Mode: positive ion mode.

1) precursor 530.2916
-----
261.118=100
244.093=88
244.129=82
171.113=69 (C8H15N2O2+)
147.076=60 (C5H11N2O3+)
227.067=46
157.096=42 (C7H13N2O2+)
130.049=41 (C5H8NO3+)
129.102=40 (C6H13N2O+)
202.082=38
270.181=34 (C13H24N3O3+)
185.057=32
226.081=32
213.086=29
133.061=28 (C4H9N2O3+)
318.129=27 (C12H20N3O7+)
271.138=24
243.108=22
227.100=22 (C5H15N4O6+)
214.120=21 (C9H16N3O3+)
185.092=20 (C8H13N2O3+)
245.131=19
201.121=18
86.096=18 (C5H12N+)
384.226=18 (C17H30N5O5+)
530.291=17 (C22H40N7O8+ precursor)
244.163=16
385.208=14
339.203=13
183.113=13 (C9H15N2O2+)
226.119=12 (C10H16N3O3+)
199.110=12
101.070=12 (C4H9N2O+)
132.076=11 (C4H10N3O2+)
262.120=11
216.097=10 (C8H14N3O4+)
-----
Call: Ion C22H40N7O8+, likely [M+H]+ of C22H39N7O8; structure open. Likely class: Polypeptides. It comes off at 2.2 min.
Ranked candidates for C22H39N7O8 [M+H]+: CCC(C)C(N)C(=O)NCC(=O)NC(C(=O)NC(CC(N)=O)C(=O)NC(CCC(N)=O)C(=O)O)C(C)C, p=13%; CC(C)CC(N)C(=O)NCC(=O)NC(C(=O)NC(CC(N)=O)C(=O)NC(CCC(N)=O)C(=O)O)C(C)C (in silico), p=3%; something else, p=84%

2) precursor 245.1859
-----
86.096=100 (C5H12N+)
84.081=20 (C5H10N+)
120.081=16 (C8H10N+)
156.081=13
129.101=12 (C6H13N2O+)
132.101=11 (C6H14NO2+)
102.090=10 (C5H12NO+)
110.071=10
123.119=7 (C9H15+)
103.056=6 (C8H7+)
87.099=6
166.061=5
144.076=5
130.083=5
146.057=5
121.079=5
130.060=5
129.070=4 (C10H9+)
171.081=4
182.045=4
200.109=4
228.099=4
153.065=4
157.059=4
111.091=4
181.099=4
84.043=4
111.056=4
81.070=4
125.072=3
184.076=3
124.120=3
154.068=3
112.078=3
139.084=3
149.110=3
-----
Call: Ion C12H25N2O3+, likely [M+H]+ of C12H24N2O3; structure open. Likely class: Carboxylic acids and derivatives. It comes off at 2.4 min.

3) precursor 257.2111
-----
109.101=100 (C8H13+)
95.085=56 (C7H11+)
105.069=39 (C8H9+)
147.118=36
107.084=29 (C8H11+)
93.070=27 (C7H9+)
97.099=21
123.117=21 (C9H15+)
203.180=20 (C15H23+)
135.114=19
81.069=19 (C6H9+)
133.101=18 (C10H13+)
91.057=18
119.085=17 (C9H11+)
137.132=15 (C10H17+)
121.101=15 (C9H13+)
148.120=15
96.089=14
139.109=14
132.090=13
145.098=13
151.112=13
221.199=12
85.100=12 (C6H13+)
143.072=11 (C7H11O3+)
77.055=11
109.063=11 (C7H9O+)
161.128=11
165.127=11
111.082=10 (C7H11O+)
144.079=10
105.087=9
182.001=9
185.047=9
195.092=9
232.113=9
-----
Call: Composition C15H29O3+; not identified further. It comes off at 6.2 min.

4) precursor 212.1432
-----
120.080=100 (C8H10N+)
212.143=39 (C15H18N+ precursor)
169.087=16
93.055=14
170.098=14 (C12H12N+)
121.085=12
86.096=9 (C5H12N+)
154.070=8
134.092=8
182.098=7 (C13H12N+)
119.078=7
135.105=6
142.980=6
196.114=6 (C14H14N+)
168.081=6 (C12H10N+)
92.049=5 (C6H6N+)
155.078=5
86.061=5
118.065=5 (C8H8N+)
153.071=5 (C12H9+)
171.105=5
128.981=5
153.054=4
134.924=4
150.077=4
138.126=4
169.020=4
198.965=4
172.081=4
126.076=4
167.003=4
173.016=4
184.069=4
80.051=4
98.060=4
124.967=4
-----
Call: Ion C15H18N+, likely [M+H]+ of C15H17N; structure open. It comes off at 7.2 min.
Ranked candidates for C15H17N [M+H]+: N-phenyl-4-propan-2-ylaniline, CC(C)c1ccc(Nc2ccccc2)cc1, p=33%; N-phenyl-3-propan-2-ylaniline, CC(C)c1cccc(Nc2ccccc2)c1, p=3%; something else, p=64%

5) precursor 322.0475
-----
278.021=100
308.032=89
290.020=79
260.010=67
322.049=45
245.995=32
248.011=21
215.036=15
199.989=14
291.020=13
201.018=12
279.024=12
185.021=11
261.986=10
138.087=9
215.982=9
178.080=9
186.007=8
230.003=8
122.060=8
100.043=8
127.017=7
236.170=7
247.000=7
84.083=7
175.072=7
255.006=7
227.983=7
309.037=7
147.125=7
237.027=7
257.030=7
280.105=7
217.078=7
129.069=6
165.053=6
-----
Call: Composition C19H9NNaO3+; not identified further. This ion alone may not settle the call. It comes off at 5.8 min.

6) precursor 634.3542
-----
341.182=100
244.129=97
342.184=15
147.076=13 (C5H11N2O3+)
244.163=12 (C11H22N3O3+)
328.166=11
392.165=11
129.102=10 (C6H13N2O+)
227.104=10
267.116=10
391.234=9
344.182=9
215.139=9 (C10H19N2O3+)
245.131=9
136.075=9 (C8H10NO+)
634.354=8 (C30H48N7O8+ precursor)
181.097=7 (C9H13N2O2+)
292.167=7
201.122=6
571.319=6
292.129=6
343.195=5
256.165=5
226.120=5 (C10H16N3O3+)
203.115=5
345.186=5
195.113=5 (C10H15N2O2+)
130.048=5
187.108=5 (C8H15N2O3+)
102.055=5 (C4H8NO2+)
229.119=5
187.071=4
421.169=4 (C19H25N4O7+)
86.096=4 (C5H12N+)
197.127=4
295.111=4
-----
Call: Ion C30H48N7O8+, likely [M+H]+ of C30H47N7O8; structure open. It comes off at 2.5 min.

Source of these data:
Source given for the study: environmental samples
Acquired on: maXis
Preparation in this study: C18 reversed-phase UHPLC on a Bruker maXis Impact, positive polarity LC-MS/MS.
Material: bacterial isolate
Setting: cave
Project: Cave Bacteria Metabolic Profiling
Keywords: Cave Bacteria
